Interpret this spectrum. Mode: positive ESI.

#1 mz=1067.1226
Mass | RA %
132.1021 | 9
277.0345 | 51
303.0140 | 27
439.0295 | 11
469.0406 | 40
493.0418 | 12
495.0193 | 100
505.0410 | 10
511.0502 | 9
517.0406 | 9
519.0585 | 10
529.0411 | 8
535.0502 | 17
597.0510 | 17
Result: Ion C46H35O30+, likely [M+H]+ of C46H34O30; structure open. Class: Tannins. Confidence 0.91. Retention time: 115 s.
Possible structures for C46H34O30 [M+H]+ (probability): 5% Grandinin, O=C1OCC2OC(=O)c3cc(O)c(O)c(O)c3-c3c(O)c(O)c(O)c4c3C(=O)OC(C2OC(=O)c2cc(O)c(O)c(O)c2-c2c1cc(O)c(O)c2O)C1OC(=O)c2c-4c(O)c(O)c(O)c2C1C1(O)OC(CO)C(O)C1O | 5% O=C1OCC2OC(=O)c3cc(O)c(O)c(O)c3-c3c(O)c(O)c(O)c4c3C(=O)OC(C2OC(=O)c2cc(O)c(O)c(O)c2-c2c1cc(O)c(O)c2O)C1OC(=O)c2c-4c(O)c(O)c(O)c2C1C(=O)C(O)C(O)C(O)CO | 5% O=C1OCC2OC(=O)c3cc(O)c(O)c(O)c3-c3c(O)c(O)c(O)c4c3C(=O)OC(C2OC(=O)c2cc(O)c(O)c(O)c2-c2c1cc(O)c(O)c2O)C1OC(=O)c2c-4c(O)c(O)c(O)c2C1C1(O)OCC(O)C(O)C1O | 85% other
Peak formulas, by exact mass: 597.0510 C27H17O16+ | 519.0585 C26H15O12+ | 511.0502 C24H15O13+ | 505.0410 C25H13O12+ | 493.0418 C24H13O12+ | 469.0406 C22H13O12+ | 439.0295 C21H11O11+ | 277.0345 C13H9O7+

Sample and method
Organism: Quercus velutina
Acquired on: Orbitrap Fusion
Material: leaf
Setting: botanical garden, adult live plants
Data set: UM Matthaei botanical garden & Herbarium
Tags: Plant peptides
